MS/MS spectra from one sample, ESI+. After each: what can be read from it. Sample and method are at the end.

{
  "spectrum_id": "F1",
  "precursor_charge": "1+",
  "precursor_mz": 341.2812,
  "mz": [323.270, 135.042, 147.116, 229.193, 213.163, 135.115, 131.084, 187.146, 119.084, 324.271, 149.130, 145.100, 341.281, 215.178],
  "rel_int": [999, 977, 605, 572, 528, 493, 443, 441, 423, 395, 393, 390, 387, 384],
  "ann": ["C24H35+ loss of H2O", "", "C11H15+ loss of C13H22O", "C17H25+ loss of C7H12O", "C16H21+ loss of C8H16O", "C10H15+", "C10H11+", "C14H19+ loss of C10H18O", "C9H11+", "", "", "C11H13+ loss of C13H24O", "C24H37O+ (precursor)", "C16H23+ loss of C8H14O"]
}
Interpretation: Ion formula C24H37O+; adduct and structure open. It comes off at 9.8 min.
Chance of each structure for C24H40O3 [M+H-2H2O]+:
  0.05 CC(CCCO)C1CCC2C3CCC4CC(O)CCC4(C)C3CC(=O)C12C
  0.05 CC(CCC=O)C1CCC2C3C(O)CC4CCCCC4(C)C3CC(O)C12C
  0.90 other

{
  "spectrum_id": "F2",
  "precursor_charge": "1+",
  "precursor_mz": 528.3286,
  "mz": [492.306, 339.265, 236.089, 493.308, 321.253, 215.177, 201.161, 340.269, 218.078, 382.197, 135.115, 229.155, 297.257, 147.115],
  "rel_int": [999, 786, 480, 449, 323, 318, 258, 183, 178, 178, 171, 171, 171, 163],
  "ann": ["C31H42NO4+ loss of 2 H2O", "C24H35O+ loss of C7H11NO5", "C12H14NO4+", "", "C24H33+", "C16H23+", "C15H21+", "", "", "C23H28NO4+ loss of C8H18O2", "C10H15+", "", "C22H33+", "C11H15+"]
}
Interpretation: C31H46NO6+; most likely C31H45NO6 as [M+H]+. No structure assigned. Class: Steroids and steroid derivatives. It comes off at 8.8 min.
Chance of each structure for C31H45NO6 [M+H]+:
  0.18 CC(CCC(=O)Nc1ccc(O)c(C(=O)O)c1)C1CCC2C3CCC4CC(O)CCC4(C)C3CC(O)C12C (in silico)
  0.06 CC(CCC(=O)Nc1ccc(O)c(C(=O)O)c1)C1CCC2C3C(O)CC4CC(O)CCC4(C)C3CCC12C
  0.76 other

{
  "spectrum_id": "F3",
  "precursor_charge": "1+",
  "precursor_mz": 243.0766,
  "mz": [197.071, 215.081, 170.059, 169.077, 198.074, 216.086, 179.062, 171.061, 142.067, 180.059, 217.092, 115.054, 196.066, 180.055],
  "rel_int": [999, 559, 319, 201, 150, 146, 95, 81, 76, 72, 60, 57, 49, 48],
  "ann": ["C12H9N2O+ loss of CH2O2", "C12H11N2O2+ loss of CO", "C11H8NO+ loss of C2H3NO2", "C11H9N2+ loss of C2H2O3", "", "", "C12H7N2+ loss of CH2O2 + H2O", "", "", "", "", "C9H7+ loss of C4H4N2O3", "", ""]
}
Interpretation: C13H11N2O3+; most likely C13H10N2O3 as [M+H]+. No structure assigned. It comes off at 2.7 min.
Chance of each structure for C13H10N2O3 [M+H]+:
  0.08 Cc1nc(C(=O)O)cc2c1[nH]c1ccc(O)cc12 (in silico)
  0.04 5-(6-hydroxy-1H-indol-3-yl)-1H-pyrrole-2-carboxylic acid, O=C(O)c1ccc(-c2c[nH]c3cc(O)ccc23)[nH]1
  0.03 Cc1nc(C(=O)O)cc2c1[nH]c1cc(O)ccc12 (in silico)
  0.03 5-(4-hydroxy-1H-indol-3-yl)-1H-pyrrole-2-carboxylic acid, O=C(O)c1ccc(-c2c[nH]c3cccc(O)c23)[nH]1
  0.82 other

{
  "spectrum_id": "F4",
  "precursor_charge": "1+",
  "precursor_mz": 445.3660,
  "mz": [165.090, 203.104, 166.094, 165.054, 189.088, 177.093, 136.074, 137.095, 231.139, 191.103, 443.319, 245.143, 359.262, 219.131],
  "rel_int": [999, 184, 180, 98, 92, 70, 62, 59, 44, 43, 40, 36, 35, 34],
  "ann": ["C10H13O2+", "C13H15O2+", "", "C9H9O3+", "", "C11H13O2+", "", "C9H13O+", "C15H19O2+", "", "", "", "", ""]
}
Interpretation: Ion formula C29H49O3+; adduct and structure open. Class: Prenol lipids. It comes off at 11.4 min.
Chance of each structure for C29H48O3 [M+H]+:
  0.21 Cc1c(C)c2c(c(C)c1O)CC(=O)C(C)(CCCC(C)CCCC(C)CCCC(C)C)O2
  0.03 Cc1c(C)c2c(c(C)c1O)CCC(C=O)(CCCC(C)CCCC(C)CCCC(C)C)O2 (in silico)
  0.76 other

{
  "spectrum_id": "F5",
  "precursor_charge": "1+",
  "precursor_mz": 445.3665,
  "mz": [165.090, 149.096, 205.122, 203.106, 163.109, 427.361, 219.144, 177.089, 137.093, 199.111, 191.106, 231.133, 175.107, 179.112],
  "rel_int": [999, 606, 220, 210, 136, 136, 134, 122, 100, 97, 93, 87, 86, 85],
  "ann": ["C10H13O2+", "C10H13O+", "C13H17O2+", "C13H15O2+", "", "", "", "C11H13O2+", "", "C14H15O+", "C12H15O2+", "", "", ""]
}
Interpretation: Ion formula C29H49O3+; adduct and structure open. Class: Prenol lipids. It comes off at 12.2 min.
Chance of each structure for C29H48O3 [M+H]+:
  0.07 Cc1c(C)c2c(c(C)c1O)CC(=O)C(C)(CCCC(C)CCCC(C)CCCC(C)C)O2
  0.05 Cc1c(C)c2c(c(C)c1O)CCC(C)(CCCC(C)CCCC(C)CCCC(C)C=O)O2 (in silico)
  0.88 other

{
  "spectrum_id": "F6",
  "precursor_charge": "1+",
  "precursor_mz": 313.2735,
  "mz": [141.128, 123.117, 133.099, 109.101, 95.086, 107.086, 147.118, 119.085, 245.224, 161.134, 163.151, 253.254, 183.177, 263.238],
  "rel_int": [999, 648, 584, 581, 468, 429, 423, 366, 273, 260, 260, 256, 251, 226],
  "ann": ["C9H17O+ loss of C10H20O2", "C9H15+ loss of C10H22O3", "", "C8H13+", "C7H11+", "C8H11+", "", "C9H11+ loss of C10H26O3", "C18H29+ loss of CH8O3", "", "", "C17H33O+ loss of C2H4O2", "", "C18H31O+ loss of CH6O2"]
}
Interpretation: C19H37O3+; most likely C19H36O3 as [M+H]+. No structure assigned. Class: Fatty Acyls. It comes off at 12.3 min.

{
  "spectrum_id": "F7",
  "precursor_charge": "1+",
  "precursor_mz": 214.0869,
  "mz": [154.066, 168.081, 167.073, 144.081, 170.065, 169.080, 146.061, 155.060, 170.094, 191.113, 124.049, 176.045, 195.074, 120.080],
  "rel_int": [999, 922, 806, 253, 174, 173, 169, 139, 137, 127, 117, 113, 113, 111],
  "ann": ["C11H8N+ loss of C2H4O2", "C12H10N+ loss of CH2O2", "", "C10H10N+ loss of C3H2O2", "", "", "C9H8NO+ loss of C4H4O", "", "", "", "", "", "", ""]
}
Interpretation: Ion formula C13H12NO2+; adduct and structure open. It comes off at 2.9 min.
Chance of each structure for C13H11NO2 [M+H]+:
  0.17 2,3-dihydro-1H-cyclopenta[b]quinoline-9-carboxylic acid, O=C(O)c1c2c(nc3ccccc13)CCC2
  0.83 other

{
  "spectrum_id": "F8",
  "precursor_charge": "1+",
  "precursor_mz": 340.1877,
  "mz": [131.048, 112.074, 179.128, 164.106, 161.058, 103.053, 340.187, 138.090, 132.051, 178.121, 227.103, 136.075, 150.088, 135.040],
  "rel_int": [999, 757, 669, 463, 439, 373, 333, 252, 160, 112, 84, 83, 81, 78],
  "ann": ["C9H7O+", "C6H10NO+", "", "C10H14NO+ loss of C11H12O2", "C10H9O2+ loss of C11H17NO", "C8H7+", "C21H26NO3+ (precursor)", "C8H12NO+", "", "C11H16NO+ loss of C10H10O2", "", "C8H10NO+", "", ""]
}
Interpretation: Ion formula C21H26NO3+; adduct and structure open. It comes off at 9.3 min.

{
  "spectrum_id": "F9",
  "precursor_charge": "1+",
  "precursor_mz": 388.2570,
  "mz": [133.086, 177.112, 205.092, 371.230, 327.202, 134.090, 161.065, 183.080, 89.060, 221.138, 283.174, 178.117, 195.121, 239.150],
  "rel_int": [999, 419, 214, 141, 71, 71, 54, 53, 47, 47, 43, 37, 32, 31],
  "ann": ["C6H13O3+", "C8H17O4+", "", "C16H35O9+ loss of NH3", "C14H31O8+ loss of C2H7NO", "", "", "C13H11O+", "C4H9O2+", "", "C12H27O7+ loss of C4H11NO2", "", "", ""]
}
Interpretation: Ion formula C16H38NO9+; adduct and structure open. It comes off at 3.2 min.

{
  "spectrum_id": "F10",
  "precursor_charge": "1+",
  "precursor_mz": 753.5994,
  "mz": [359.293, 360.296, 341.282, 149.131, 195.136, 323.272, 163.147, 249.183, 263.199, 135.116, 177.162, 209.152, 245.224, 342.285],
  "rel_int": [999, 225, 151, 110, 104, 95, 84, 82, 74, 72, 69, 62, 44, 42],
  "ann": ["C24H39O2+", "", "C24H37O+", "C11H17+", "C12H19O2+", "C24H35+", "C12H19+", "C16H25O2+", "C17H27O2+", "C10H15+", "C13H21+", "C13H21O2+", "C18H29+", ""]
}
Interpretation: Ion formula C48H81O6+; adduct and structure open. Class: Steroids and steroid derivatives. It comes off at 10.0 min.

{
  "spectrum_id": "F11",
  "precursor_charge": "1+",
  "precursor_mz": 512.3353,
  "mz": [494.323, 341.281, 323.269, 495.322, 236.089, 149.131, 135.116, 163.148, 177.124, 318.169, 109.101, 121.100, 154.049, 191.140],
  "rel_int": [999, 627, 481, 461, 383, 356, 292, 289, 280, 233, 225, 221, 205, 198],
  "ann": ["C31H44NO4+ loss of H2O", "C24H37O+ loss of C7H9NO4", "C24H35+ loss of C7H11NO5", "", "C12H14NO4+", "C11H17+", "C10H15+", "C12H19+", "", "C18H24NO4+ loss of C13H22O", "C8H13+", "C9H13+", "C7H8NO3+", "C13H19O+"]
}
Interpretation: C31H46NO5+; most likely C31H45NO5 as [M+H]+. No structure assigned. It comes off at 10.2 min.
Chance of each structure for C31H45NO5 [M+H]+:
  0.20 CC(CCC(=O)Nc1ccc(O)c(C(=O)O)c1)C1CCC2C3CCC4CC(O)CCC4(C)C3CCC12C (in silico)
  0.05 CC(CCC(=O)Nc1ccc(O)c(C(=O)O)c1)C1CCC2C3C(O)CC4CCCCC4(C)C3CCC12C
  0.75 other

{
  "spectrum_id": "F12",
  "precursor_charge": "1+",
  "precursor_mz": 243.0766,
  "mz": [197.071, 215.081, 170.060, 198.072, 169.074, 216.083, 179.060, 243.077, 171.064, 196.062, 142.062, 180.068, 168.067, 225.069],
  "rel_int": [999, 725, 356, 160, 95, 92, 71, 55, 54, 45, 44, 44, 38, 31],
  "ann": ["C12H9N2O+ loss of CH2O2", "C12H11N2O2+ loss of CO", "C11H8NO+ loss of C2H3NO2", "", "C11H9N2+ loss of C2H2O3", "", "C12H7N2+ loss of CH2O2 + H2O", "C13H11N2O3+ (precursor)", "", "", "", "", "", ""]
}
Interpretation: C13H11N2O3+; most likely C13H10N2O3 as [M+H]+. No structure assigned. It comes off at 2.6 min.
Chance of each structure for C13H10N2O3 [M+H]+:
  0.08 Cc1nc(C(=O)O)cc2c1[nH]c1ccc(O)cc12 (in silico)
  0.04 5-(6-hydroxy-1H-indol-3-yl)-1H-pyrrole-2-carboxylic acid, O=C(O)c1ccc(-c2c[nH]c3cc(O)ccc23)[nH]1
  0.03 Cc1nc(C(=O)O)cc2c1[nH]c1cc(O)ccc12 (in silico)
  0.03 5-(4-hydroxy-1H-indol-3-yl)-1H-pyrrole-2-carboxylic acid, O=C(O)c1ccc(-c2c[nH]c3cccc(O)c23)[nH]1
  0.82 other

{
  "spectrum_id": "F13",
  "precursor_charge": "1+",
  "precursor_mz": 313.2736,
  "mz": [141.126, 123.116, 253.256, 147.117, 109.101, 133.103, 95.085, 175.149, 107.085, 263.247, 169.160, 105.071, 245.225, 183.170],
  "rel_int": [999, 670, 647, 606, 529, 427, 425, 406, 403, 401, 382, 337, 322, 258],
  "ann": ["C9H17O+ loss of C10H20O2", "C9H15+ loss of C10H22O3", "", "C11H15+ loss of C8H22O3", "C8H13+", "", "C7H11+", "", "C8H11+", "", "C11H21O+ loss of C8H16O2", "C8H9+", "C18H29+ loss of CH8O3", ""]
}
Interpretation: C19H37O3+; most likely C19H36O3 as [M+H]+. No structure assigned. Class: Fatty Acyls. It comes off at 12.3 min.
Chance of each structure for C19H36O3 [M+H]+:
  0.10 Methyl 10-oxooctadecanoate, CCCCCCCCC(=O)CCCCCCCCC(=O)OC
  0.90 other

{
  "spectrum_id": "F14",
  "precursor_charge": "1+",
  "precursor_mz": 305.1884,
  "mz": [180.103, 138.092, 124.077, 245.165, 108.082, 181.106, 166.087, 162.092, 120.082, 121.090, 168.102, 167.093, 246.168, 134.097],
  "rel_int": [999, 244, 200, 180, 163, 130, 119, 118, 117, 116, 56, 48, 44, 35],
  "ann": ["C10H14NO2+ loss of C7H11NO", "C8H12NO+ loss of C9H13NO2", "C7H10NO+ loss of C10H15NO2", "C15H21N2O+ loss of C2H4O2", "C7H10N+ loss of C10H15NO3", "", "C9H12NO2+ loss of C8H13NO", "C10H12NO+ loss of C7H13NO2", "C8H10N+ loss of C9H15NO3", "", "C9H14NO2+ loss of C8H11NO", "", "", ""]
}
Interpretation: Ion formula C17H25N2O3+; adduct and structure open. It comes off at 4.6 min.

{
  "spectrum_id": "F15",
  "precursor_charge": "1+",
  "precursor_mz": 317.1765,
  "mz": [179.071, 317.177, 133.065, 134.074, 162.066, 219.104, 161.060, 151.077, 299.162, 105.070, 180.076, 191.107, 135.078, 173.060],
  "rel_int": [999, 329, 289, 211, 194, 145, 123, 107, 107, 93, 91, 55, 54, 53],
  "ann": ["C10H11O3+ loss of C9H14O", "C19H25O4+ (precursor)", "C9H9O+ loss of C10H16O3", "", "", "", "C10H9O2+ loss of C9H16O2", "C9H11O2+ loss of C10H14O2", "C19H23O3+ loss of H2O", "C8H9+", "", "C12H15O2+ loss of C7H10O2", "", "C11H9O2+ loss of C8H16O2"]
}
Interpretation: Ion formula C19H25O4+; adduct and structure open. It comes off at 7.7 min.

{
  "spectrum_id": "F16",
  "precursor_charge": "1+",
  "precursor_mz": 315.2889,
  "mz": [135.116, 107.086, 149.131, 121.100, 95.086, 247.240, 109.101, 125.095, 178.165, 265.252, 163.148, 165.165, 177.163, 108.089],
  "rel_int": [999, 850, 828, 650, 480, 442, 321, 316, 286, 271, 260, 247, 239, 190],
  "ann": ["C10H15+ loss of C9H24O3", "C8H11+", "C11H17+ loss of C8H22O3", "C9H13+ loss of C10H26O3", "C7H11+", "C18H31+ loss of CH8O3", "C8H13+", "C8H13O+ loss of C11H26O2", "", "C18H33O+ loss of CH6O2", "C12H19+ loss of C7H20O3", "C12H21+ loss of C7H18O3", "", ""]
}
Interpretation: C19H39O3+; most likely C19H38O3 as [M+H]+. No structure assigned. It comes off at 12.1 min.

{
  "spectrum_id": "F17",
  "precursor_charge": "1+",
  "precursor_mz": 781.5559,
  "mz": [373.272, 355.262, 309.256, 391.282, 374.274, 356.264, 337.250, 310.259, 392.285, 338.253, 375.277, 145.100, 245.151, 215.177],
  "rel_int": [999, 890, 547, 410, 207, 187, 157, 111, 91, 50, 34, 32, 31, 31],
  "ann": ["C24H37O3+", "C24H35O2+", "C23H33+", "C24H39O4+", "", "", "C24H33O+", "", "", "", "", "", "", ""]
}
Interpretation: Ion formula C48H77O8+; adduct and structure open. Class: Steroids and steroid derivatives. It comes off at 7.9 min.

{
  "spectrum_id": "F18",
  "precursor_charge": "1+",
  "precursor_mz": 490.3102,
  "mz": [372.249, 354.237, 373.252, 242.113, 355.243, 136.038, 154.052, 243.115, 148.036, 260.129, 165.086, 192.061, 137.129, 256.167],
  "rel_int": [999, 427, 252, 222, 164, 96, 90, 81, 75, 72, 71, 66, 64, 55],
  "ann": ["", "", "", "", "", "C7H6NO2+", "", "", "", "C15H18NO3+", "", "", "", "C17H22NO+"]
}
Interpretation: Ion formula C28H44NO6+; adduct and structure open. It comes off at 8.6 min.

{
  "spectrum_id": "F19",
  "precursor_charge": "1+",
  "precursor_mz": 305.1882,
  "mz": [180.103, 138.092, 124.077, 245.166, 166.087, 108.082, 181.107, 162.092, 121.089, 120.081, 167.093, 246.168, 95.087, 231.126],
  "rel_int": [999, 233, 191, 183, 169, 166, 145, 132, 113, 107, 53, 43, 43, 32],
  "ann": ["C10H14NO2+ loss of C7H11NO", "C8H12NO+ loss of C9H13NO2", "C7H10NO+ loss of C10H15NO2", "C15H21N2O+ loss of C2H4O2", "C9H12NO2+ loss of C8H13NO", "C7H10N+ loss of C10H15NO3", "", "C10H12NO+ loss of C7H13NO2", "", "C8H10N+ loss of C9H15NO3", "", "", "C7H11+", ""]
}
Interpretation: Ion formula C17H25N2O3+; adduct and structure open. It comes off at 4.6 min.

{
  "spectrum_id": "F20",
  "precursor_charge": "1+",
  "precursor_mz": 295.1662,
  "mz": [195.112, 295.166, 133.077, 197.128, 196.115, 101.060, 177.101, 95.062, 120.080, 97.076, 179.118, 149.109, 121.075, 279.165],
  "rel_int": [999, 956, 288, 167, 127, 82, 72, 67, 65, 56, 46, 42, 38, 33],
  "ann": ["C10H15N2O2+ loss of C5H8O2", "C15H23N2O4+ (precursor)", "C8H9N2+ loss of C7H14O4", "C10H17N2O2+ loss of C5H6O2", "", "C5H9O2+ loss of C10H14N2O2", "C10H13N2O+ loss of C5H10O3", "C5H7N2+", "C8H10N+ loss of C7H13NO4", "C5H9N2+ loss of C10H14O4", "C10H15N2O+ loss of C5H8O3", "", "", ""]
}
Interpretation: Ion formula C15H23N2O4+; adduct and structure open. It comes off at 2.6 min.

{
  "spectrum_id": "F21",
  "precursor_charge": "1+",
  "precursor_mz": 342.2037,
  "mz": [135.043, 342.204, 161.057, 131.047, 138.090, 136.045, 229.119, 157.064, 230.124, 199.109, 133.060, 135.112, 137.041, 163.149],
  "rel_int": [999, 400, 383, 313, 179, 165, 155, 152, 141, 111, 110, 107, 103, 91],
  "ann": ["C8H7O2+", "C21H28NO3+ (precursor)", "", "C9H7O+", "C8H12NO+", "", "C15H17O2+ loss of C6H11NO", "C11H9O+ loss of C10H19NO2", "", "C14H15O+ loss of C7H13NO2", "", "", "", "C12H19+ loss of C9H9NO3"]
}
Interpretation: Ion formula C21H28NO3+; adduct and structure open. It comes off at 9.6 min.

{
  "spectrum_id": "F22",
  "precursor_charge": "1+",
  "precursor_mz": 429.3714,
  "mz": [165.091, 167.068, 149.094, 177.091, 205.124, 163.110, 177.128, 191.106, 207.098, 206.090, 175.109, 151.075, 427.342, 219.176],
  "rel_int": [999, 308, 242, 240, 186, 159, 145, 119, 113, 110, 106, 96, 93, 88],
  "ann": ["C10H13O2+", "", "C10H13O+", "C11H13O2+", "C13H17O2+", "C11H15O+", "C12H17O+", "C12H15O2+", "", "", "", "C9H11O2+", "", "C15H23O+"]
}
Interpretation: Ion formula C29H49O2+; adduct and structure open. It comes off at 14.4 min.

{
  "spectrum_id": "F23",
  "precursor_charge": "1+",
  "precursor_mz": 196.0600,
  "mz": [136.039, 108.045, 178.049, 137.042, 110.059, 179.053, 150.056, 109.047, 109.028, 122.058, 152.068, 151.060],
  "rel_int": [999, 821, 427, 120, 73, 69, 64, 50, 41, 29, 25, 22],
  "ann": ["C7H6NO2+ loss of C2H4O2", "C6H6NO+ loss of C3H4O3", "C9H8NO3+ loss of H2O", "", "C6H8NO+ loss of C3H2O3", "", "C8H8NO2+ loss of CH2O2", "", "C6H5O2+ loss of C3H5NO2", "", "", ""]
}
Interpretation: N-Acetyl Mesalazine, CC(=O)Nc1ccc(O)c(C(=O)O)c1 or a close isomer (C9H9NO4, [M+H]+). Class: Benzene and substituted derivatives. It comes off at 1.6 min.
Chance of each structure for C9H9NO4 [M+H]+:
  0.48 N-Acetyl Mesalazine, CC(=O)Nc1ccc(O)c(C(=O)O)c1
  0.52 other

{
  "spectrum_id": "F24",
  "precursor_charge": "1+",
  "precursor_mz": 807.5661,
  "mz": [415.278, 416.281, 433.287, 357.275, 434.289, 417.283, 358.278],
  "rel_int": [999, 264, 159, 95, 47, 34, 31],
  "ann": ["C24H40NaO4+", "", "", "", "", "", ""]
}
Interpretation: Ion formula C48H80NaO8+; adduct and structure open. Class: Steroids and steroid derivatives. It comes off at 8.4 min.

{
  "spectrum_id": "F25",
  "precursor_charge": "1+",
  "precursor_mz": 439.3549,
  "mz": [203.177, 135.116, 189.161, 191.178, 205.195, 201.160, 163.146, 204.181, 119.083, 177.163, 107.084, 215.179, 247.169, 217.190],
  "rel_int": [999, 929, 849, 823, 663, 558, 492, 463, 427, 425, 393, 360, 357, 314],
  "ann": ["C15H23+", "C10H15+", "", "C14H23+", "C15H25+", "", "C12H19+", "", "C9H11+", "C13H21+", "C8H11+", "C16H23+", "C16H23O2+ loss of C14H24", ""]
}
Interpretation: Ion formula C30H47O2+; adduct and structure open. Class: Prenol lipids. It comes off at 11.3 min.

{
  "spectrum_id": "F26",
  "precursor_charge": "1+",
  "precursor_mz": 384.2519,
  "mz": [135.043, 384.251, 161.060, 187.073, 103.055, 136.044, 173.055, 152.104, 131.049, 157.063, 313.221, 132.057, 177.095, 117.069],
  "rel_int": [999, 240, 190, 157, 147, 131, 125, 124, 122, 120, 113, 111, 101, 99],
  "ann": ["C8H7O2+", "C24H34NO3+ (precursor)", "C10H9O2+", "C12H11O2+ loss of C12H23NO", "C8H7+", "", "", "", "C9H7O+", "C11H9O+", "", "", "", "C9H9+"]
}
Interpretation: Ion formula C24H34NO3+; adduct and structure open. Class: Benzodioxoles. It comes off at 11.0 min.

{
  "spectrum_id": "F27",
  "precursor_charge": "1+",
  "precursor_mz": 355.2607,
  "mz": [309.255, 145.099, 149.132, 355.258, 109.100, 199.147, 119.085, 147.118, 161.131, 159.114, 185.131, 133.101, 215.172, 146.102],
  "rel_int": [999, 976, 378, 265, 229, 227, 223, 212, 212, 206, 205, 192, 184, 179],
  "ann": ["C23H33+ loss of CH2O2", "C11H13+", "C11H17+", "C24H35O2+ (precursor)", "C8H13+", "C15H19+ loss of C9H16O2", "C9H11+", "C11H15+", "C12H17+ loss of C12H18O2", "", "C14H17+ loss of C10H18O2", "C10H13+", "", ""]
}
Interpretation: Ion formula C24H35O2+; adduct and structure open. Class: Steroids and steroid derivatives. May be an in-source fragment. It comes off at 7.9 min.

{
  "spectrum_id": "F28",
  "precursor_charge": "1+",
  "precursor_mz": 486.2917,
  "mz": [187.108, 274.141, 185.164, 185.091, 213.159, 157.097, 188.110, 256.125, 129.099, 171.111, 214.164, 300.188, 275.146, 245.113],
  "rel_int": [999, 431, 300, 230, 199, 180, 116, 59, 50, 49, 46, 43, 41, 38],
  "ann": ["C8H15N2O3+", "C11H20N3O5+", "C10H21N2O+", "C8H13N2O3+", "C11H21N2O2+", "C7H13N2O2+", "", "C6H18N5O6+", "", "", "", "", "", ""]
}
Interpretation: C22H40N5O7+; most likely C22H39N5O7 as [M+H]+. No structure assigned. Class: Polypeptides. It comes off at 2.4 min.
Chance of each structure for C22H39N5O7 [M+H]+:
  0.30 CC(C)CC(NC(=O)C(N)C(C)C)C(=O)NC(CO)C(=O)N1CCCC1C(=O)NC(C)C(=O)O
  0.05 CCC(C)C(NC(=O)C(N)C(C)C)C(=O)NC(CO)C(=O)N1CCCC1C(=O)NC(C)C(=O)O (in silico)
  0.65 other

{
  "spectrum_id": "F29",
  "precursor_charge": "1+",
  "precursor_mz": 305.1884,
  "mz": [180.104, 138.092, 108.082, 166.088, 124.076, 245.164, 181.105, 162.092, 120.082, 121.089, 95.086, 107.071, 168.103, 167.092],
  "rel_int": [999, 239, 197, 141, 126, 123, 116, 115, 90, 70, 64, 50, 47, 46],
  "ann": ["C10H14NO2+ loss of C7H11NO", "C8H12NO+ loss of C9H13NO2", "", "", "C7H10NO+ loss of C10H15NO2", "C15H21N2O+ loss of C2H4O2", "", "C10H12NO+ loss of C7H13NO2", "C8H10N+ loss of C9H15NO3", "", "C7H11+", "C4H11O3+ loss of C13H14N2", "C9H14NO2+ loss of C8H11NO", ""]
}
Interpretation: Ion formula C17H25N2O3+; adduct and structure open. It comes off at 4.5 min.

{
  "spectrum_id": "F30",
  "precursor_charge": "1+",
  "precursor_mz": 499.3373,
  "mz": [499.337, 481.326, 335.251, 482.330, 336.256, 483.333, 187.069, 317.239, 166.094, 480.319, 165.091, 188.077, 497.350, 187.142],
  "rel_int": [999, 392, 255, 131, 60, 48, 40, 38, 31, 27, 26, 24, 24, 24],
  "ann": ["C29H48NaO5+ (precursor)", "C29H46NaO4+ loss of H2O", "C19H36NaO3+ loss of C10H12O2", "", "", "", "", "", "", "", "C10H13O2+", "", "", ""]
}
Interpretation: C29H48NaO5+; most likely C29H48O5 as [M+Na]+. No structure assigned. Class: Prenol lipids. It comes off at 10.4 min.
Chance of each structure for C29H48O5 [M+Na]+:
  0.20 CC1=C(C)C(=O)C(CCC(C)(O)CCCC(C)CCCC(C)CCCC(C)C(=O)O)=C(C)C1=O
  0.14 Cc1c(C)c2c(c(C)c1O)CCC(C)(CCCC(C)CCCC(C)(O)CCCC(C)C(=O)O)O2 (in silico)
  0.66 other

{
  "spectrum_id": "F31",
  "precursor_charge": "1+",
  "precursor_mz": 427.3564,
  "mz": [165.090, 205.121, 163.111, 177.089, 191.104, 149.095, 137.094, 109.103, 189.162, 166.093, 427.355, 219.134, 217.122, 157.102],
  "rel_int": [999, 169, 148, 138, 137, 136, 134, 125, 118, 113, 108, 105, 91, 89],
  "ann": ["C10H13O2+", "C13H17O2+", "C11H15O+", "C11H13O2+", "C12H15O2+", "C10H13O+", "C9H13O+", "C8H13+", "C14H21+", "", "C29H47O2+ (precursor)", "", "C14H17O2+", "C12H13+"]
}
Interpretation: Ion formula C29H47O2+; adduct and structure open. It comes off at 12.2 min.
Chance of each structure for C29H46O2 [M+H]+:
  0.15 CC(C)=CCCC(C)=CCCC(C)CCCC1(C)CCc2c(C)c(O)c(C)c(C)c2O1
  0.07 Cc1c(C)c2c(c(C)c1O)CCC(C)(CCCC(C)CC=CC(C)C=CCC(C)C)O2
  0.78 other

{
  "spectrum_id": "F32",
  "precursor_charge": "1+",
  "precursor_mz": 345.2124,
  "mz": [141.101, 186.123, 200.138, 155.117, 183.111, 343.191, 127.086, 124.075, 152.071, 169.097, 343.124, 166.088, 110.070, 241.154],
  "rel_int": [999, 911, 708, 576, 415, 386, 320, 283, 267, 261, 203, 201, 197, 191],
  "ann": ["C7H13N2O+", "C8H16N3O2+ loss of C7H13NO3", "C9H18N3O2+ loss of C6H11NO3", "C8H15N2O+ loss of C7H14N2O4", "C9H15N2O2+ loss of C6H14N2O3", "", "C6H11N2O+", "C7H10NO+", "C8H10NO2+ loss of C7H19N3O3", "C8H13N2O2+ loss of C7H16N2O3", "", "", "C5H8N3+", "C12H21N2O3+ loss of C3H8N2O2"]
}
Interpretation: C15H29N4O5+; most likely C15H28N4O5 as [M+H]+. No structure assigned. It comes off at 2.5 min.

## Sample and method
Organism or sample type: Homo sapiens
Instrument: maXis
Study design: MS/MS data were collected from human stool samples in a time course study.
Run details: material: stool; method: maXis instrument, MS/MS
Title: Human Stool Study from Human Stool
